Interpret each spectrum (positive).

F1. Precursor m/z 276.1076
72.0449 1
81.0341 2
84.0450 8 C4H6NO+
96.0449 11 C5H6NO+
97.0289 4
98.0605 7 C5H8NO+
109.0287 4 C6H5O2+
126.0552 21 C6H8NO2+
127.0392 2
138.0550 100 C7H8NO2+
140.0706 3
144.0656 22 C6H10NO3+
146.0813 8 C6H12NO3+
168.0656 15 C8H10NO3+
186.0763 9 C8H12NO4+
200.0853 1
241.1180 1
259.1288 1
276.1075 2 C11H18NO7+ precursor
Result: The ion is C11H18NO7+. Likely class: Organooxygen compounds. (p = 1.00). RT 121 s.

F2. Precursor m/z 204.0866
70.0657 2
71.0497 1
72.0450 1
80.0500 2
81.0340 3
82.0658 9 C5H8N+
84.0450 18 C4H6NO+
84.9603 1
86.0606 8 C4H8NO+
86.0971 9 C5H12N+
87.0447 9 C4H7O2+
87.1003 9
88.0399 4 C3H6NO2+
90.0555 3
96.0449 16 C5H6NO+
97.0288 5 C5H5O2+
98.0605 15 C5H8NO+
99.0446 3
101.0237 1
108.0447 2
109.0286 5 C6H5O2+
114.0552 4 C5H8NO2+
116.0709 18 C5H10NO2+
126.0552 41 C6H8NO2+
127.0393 3
132.0657 1
138.0551 98 C7H8NO2+
144.0656 100 C6H10NO3+
150.0551 2
158.0812 2
158.1177 2
162.0761 22 C6H12NO4+
168.0657 14 C8H10NO3+
176.0920 3
186.0764 8 C8H12NO4+
204.0865 15 C8H14NO5+ precursor
Result: The ion is C8H14NO5+. Likely class: Organooxygen compounds. May be an in-source fragment. (p = 1.00). RT 122 s.

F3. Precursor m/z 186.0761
70.0658 3
72.0451 1
74.0607 1
80.0500 2
81.0342 5 C5H5O+
81.0706 1
82.0659 1
83.0497 1
84.0450 18 C4H6NO+
85.0289 7 C4H5O2+
85.0655 4
86.0606 5 C4H8NO+
86.0970 32 C5H12N+
96.0449 21 C5H6NO+
97.0290 5 C5H5O2+
98.0605 18 C5H8NO+
99.0447 2
108.0448 2
109.0287 5 C6H5O2+
114.0553 11 C5H8NO2+
116.0709 2
123.1171 4
124.0395 3
126.0552 55 C6H8NO2+
127.0394 4 C6H7O3+
128.0569 5
130.0865 1
130.1229 6
138.0550 100 C7H8NO2+
140.0706 3
144.0656 42 C6H10NO3+
156.0658 1
168.0656 14 C8H10NO3+
168.1388 1
186.0763 20 C8H12NO4+ precursor
Result: The ion is C8H12NO4+. May be an in-source fragment. (p = 1.00). RT 122 s.

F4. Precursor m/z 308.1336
81.0340 2
84.0451 5 C4H6NO+
96.0449 8 C5H6NO+
97.0290 2
98.0606 7 C5H8NO+
109.0289 3
114.0552 1
126.0552 17 C6H8NO2+
127.0389 1
127.0730 1
138.0551 100 C7H8NO2+
139.0728 2
144.0656 19 C6H10NO3+
153.0515 2
168.0656 20 C8H10NO3+
186.0762 20 C8H12NO4+
191.1068 1
276.1077 10 C11H18NO7+
Result: C12H22NO8+; most likely C12H21NO8 as [M+H]+. No structure assigned. Likely class: Organooxygen compounds. (p = 0.99). RT 124 s.
Possible structures for C12H21NO8 [M+H]+ (probability): COC1OC(CO)C(O)C(OC(C)C(=O)O)C1NC(C)=O (47%); other (53%)

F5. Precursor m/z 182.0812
81.0454 3
91.0548 20 C7H7+
93.0703 1
95.0499 9 C6H7O+
95.0860 2
96.0448 5
104.9015 1
110.0605 2
111.0447 2
114.0916 1
117.9908 3
119.0495 36 C8H7O+
122.0603 3
122.0707 2
123.0444 45 C7H7O2+
123.0917 4
124.0758 1
126.0744 2
136.0012 3
136.0759 100 C8H10NO+
140.0708 1
140.1012 2
141.9642 1
147.0443 20 C9H7O2+
153.0518 4
154.0856 1
158.9493 1
164.0151 1
164.0706 12
165.0549 33 C9H9O3+
182.0797 15 C9H12NO3+ precursor
Result: [M+H]+, C9H11NO3, NC(Cc1ccc(O)cc1)C(=O)O, Tyrosine [level 2]. Compound class: Carboxylic acids and derivatives. RT 124 s.

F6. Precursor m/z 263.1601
70.0661 3
73.0291 2
84.0813 1
86.0606 4 C4H8NO+
86.0968 2
90.0556 4 C3H8NO2+
96.0449 5 C5H6NO+
98.0603 2
101.0602 2
110.0603 2
112.0761 10 C6H10NO+
113.0715 4 C5H9N2O+
114.0553 47 C5H8NO2+
118.0868 4
128.0709 3
132.0655 1
140.0707 83 C7H10NO2+
155.0812 1
156.0655 5
158.0819 2
168.0654 1
172.0969 100 C8H14NO3+
173.0923 3
185.0923 2
191.1028 2
202.9628 5
220.9335 3
220.9731 3
227.1033 2
231.1346 1
245.1141 4
245.1488 2
246.1338 8 C11H20NO5+
263.1602 46 C11H23N2O5+ precursor
Result: C11H23N2O5+; most likely C11H22N2O5 as [M+H]+. No structure assigned. (p = 0.82). RT 125 s.

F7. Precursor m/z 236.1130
80.0500 2
81.0342 3
83.9459 1
84.0450 12 C4H6NO+
85.0515 3
96.0450 9 C5H6NO+
97.0290 3
98.0605 8 C5H8NO+
100.1121 1
109.0288 5 C6H5O2+
110.0604 10 C6H8NO+
116.0716 1
120.0562 2
126.0552 30 C6H8NO2+
127.0393 2
127.0729 92
138.0551 100 C7H8NO2+
139.0728 24
144.0656 22 C6H10NO3+
156.9755 2
157.9761 5
168.0656 23 C8H10NO3+
173.9884 1
174.9871 2
175.9866 11
186.0764 17 C8H12NO4+
192.0536 1
204.0869 15 C8H14NO5+
212.9799 1
217.9800 4
218.0850 1
Result: The ion is C9H18NO6+. Likely class: Organooxygen compounds. (p = 1.00). RT 125 s.

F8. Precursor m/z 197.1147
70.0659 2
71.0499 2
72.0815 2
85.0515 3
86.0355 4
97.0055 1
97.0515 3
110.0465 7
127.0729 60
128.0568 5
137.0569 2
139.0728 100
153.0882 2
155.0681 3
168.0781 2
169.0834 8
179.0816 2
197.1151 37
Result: C7H13N6O+; most likely C7H12N6O as [M+H]+. No structure assigned. (p = 0.95). RT 126 s.
Possible structures for C7H12N6O [M+H]+ (probability): CC(=O)CCNc1nc(N)nc(N)n1 (in silico) (19%); 2-N-(prop-2-enoxymethyl)-1,3,5-triazine-2,4,6-triamine, C=CCOCNc1nc(N)nc(N)n1 (14%); other (67%)

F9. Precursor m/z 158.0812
70.0659 3
71.0498 1
73.0292 20 C3H5O2+
80.0502 2
81.0705 1
84.0451 2
84.0814 1
86.0607 100 C4H8NO+
94.0656 3
96.0448 2
98.0605 8 C5H8NO+
102.0554 1
110.0606 1
112.0397 8 C5H6NO2+
112.0760 6 C6H10NO+
112.1124 3
116.0710 5 C5H10NO2+
122.0604 6 C7H8NO+
126.1026 4
130.0862 1
140.0706 30 C7H10NO2+
158.0814 29 C7H12NO3+ precursor
Result: The ion is C7H12NO3+. (p = 1.00). RT 127 s.

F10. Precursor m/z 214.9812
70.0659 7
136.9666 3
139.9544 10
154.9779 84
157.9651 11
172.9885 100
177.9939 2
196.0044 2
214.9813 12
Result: Unassigned. RT 128 s.

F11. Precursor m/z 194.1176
86.0607 2
107.0495 12 C7H7O+
134.8533 1
135.0442 88 C8H7O2+
148.0762 2
152.0654 1
166.0895 1
176.0707 1
176.1071 1
194.1177 100 C11H16NO2+ precursor
Result: The ion is C11H16NO2+. (p = 1.00). RT 129 s.

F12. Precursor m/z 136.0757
91.0548 100 C7H7+
94.0406 2
94.9005 2
107.0496 3
109.0649 2
117.9907 7
118.0654 4 C8H8N+
119.0363 8
119.0494 42 C8H7O+
126.0554 4
136.0755 55 C8H10NO+ precursor
Result: The ion is C8H10NO+. (p = 1.00). RT 130 s.

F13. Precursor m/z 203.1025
72.0451 16 C3H6NO+
73.0291 1
84.0451 2
86.0606 1
86.0971 100 C5H12N+
90.0556 10 C3H8NO2+
95.0860 1
98.0605 1
105.0703 1
112.0759 1
114.0553 61 C5H8NO2+
119.0857 1
126.0552 11 C6H8NO2+
133.1015 1
140.0710 3
143.0815 2
144.0656 7 C6H10NO3+
147.1170 2
161.0922 4 C6H13N2O3+
172.0970 4
179.9505 1
185.0922 4
186.1124 2
203.1031 2 C8H15N2O4+ precursor
Result: C8H15N2O4+; most likely C8H14N2O4 as [M+H]+. No structure assigned. Likely class: Carboxylic acids and derivatives. (p = 0.96). RT 131 s.
Possible structures for C8H14N2O4 [M+H]+ (probability): 3-(3-acetamidopropanoylamino)propanoic acid, CC(=O)NCCC(=O)NCCC(=O)O (8%); 2-[[(2S)-2-acetamidopropanoyl]amino]propanoic acid, CC(=O)NC(C)C(=O)NC(C)C(=O)O (5%); 2-(3-acetamidopropanoylamino)propanoic acid, CC(=O)NCCC(=O)NC(C)C(=O)O (in silico) (4%); other (83%)

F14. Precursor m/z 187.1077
70.0658 3
74.0607 3
86.0606 100 C4H8NO+
100.0762 3
104.9010 1
105.0041 2
110.0605 3
113.0002 24
115.0870 5 C5H11N2O+
116.0709 1
126.0553 1
127.0587 2
128.0708 39 C6H10NO2+
139.0587 5
142.0863 4
145.0689 1
145.0972 3
152.0706 1
163.9379 1
169.0972 2
170.0813 6 C8H12NO3+
181.9486 2
187.1088 3 C8H15N2O3+ precursor
Result: The ion is C8H15N2O3+. (p = 0.99). RT 132 s.

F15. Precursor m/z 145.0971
71.0134 1
71.0499 14 C4H7O+
74.0607 8 C3H8NO+
81.0341 6 C5H5O+
83.0134 7
83.0498 1
85.0291 7 C4H5O2+
86.0607 100 C4H8NO+
87.0082 1
97.0289 5
99.0445 43 C5H7O2+
100.0762 6 C5H10NO+
101.0237 2
109.0288 1
116.0711 2
117.0703 2
122.0196 1
127.0392 12
128.0708 12 C6H10NO2+
145.0999 2
Result: The ion is C6H13N2O2+. (p = 1.00). RT 133 s.

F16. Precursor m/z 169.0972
70.0659 17 C4H8N+
71.0861 2
79.0546 2
81.0704 4
86.0605 2
94.0290 4
95.0129 2
95.0607 5 C5H7N2+
95.0859 6 C7H11+
96.0810 2
98.0605 8 C5H8NO+
99.0637 2
105.0699 2
109.0512 2
109.0764 77 C6H9N2+
109.1013 3
109.9031 4
110.0602 11 C6H8NO+
111.0444 9 C6H7O2+
123.0443 2
123.0806 4
123.0917 6 C7H11N2+
125.0598 3
125.1071 2
127.0584 3
127.0866 2
128.0706 4 C6H10NO2+
131.9740 2
137.0710 10 C7H9N2O+
139.0585 3
141.1024 3
145.9241 5
151.0173 2
151.0865 100 C8H11N2O+
152.0072 2
169.0971 99 C8H13N2O2+ precursor
Result: The ion is C8H13N2O2+. (p = 1.00). RT 135 s.

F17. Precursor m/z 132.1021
72.9378 1
73.0292 1
84.0450 2
86.0608 3
86.0970 100 C5H12N+
90.0556 2
90.9038 49
108.9142 7
114.0554 1
126.9246 6
132.1020 6 C6H14NO2+ precursor
Result: C6H14NO2+; most likely C6H13NO2 as [M+H]+. No structure assigned. Likely class: Carboxylic acids and derivatives. (p = 0.98). RT 138 s.
Possible structures for C6H13NO2 [M+H]+ (probability): Leucine, CC(C)CC(N)C(=O)O (28%); Isoleucine, CCC(C)C(N)C(=O)O (10%); other (62%)

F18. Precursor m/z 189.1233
70.0659 24 C4H8N+
72.0452 1
72.0813 2
86.0607 3
86.0970 100 C5H12N+
90.0554 1
100.0761 7 C5H10NO+
102.0554 10 C4H8NO2+
111.0445 1
112.0760 16 C6H10NO+
114.0553 2
119.0854 1
126.0917 1
128.0706 7 C6H10NO2+
129.0744 4
129.1024 3
130.0862 2
140.0707 2
144.0656 2
144.1022 7 C7H14NO2+
145.9601 23
154.0863 16 C8H12NO2+
165.0214 4
171.0630 1
171.1132 5 C8H15N2O2+
171.9390 8
172.0969 18 C8H14NO3+
189.1253 3 C8H17N2O3+ precursor
Result: The ion is C8H17N2O3+. (p = 1.00). RT 139 s.

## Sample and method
Source given for the study: Streptomyces
Acquired on: Q Exactive
Study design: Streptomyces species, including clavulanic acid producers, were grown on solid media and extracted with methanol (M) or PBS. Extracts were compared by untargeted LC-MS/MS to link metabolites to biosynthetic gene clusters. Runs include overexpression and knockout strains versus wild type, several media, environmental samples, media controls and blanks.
Run details: extract: methanol
Title: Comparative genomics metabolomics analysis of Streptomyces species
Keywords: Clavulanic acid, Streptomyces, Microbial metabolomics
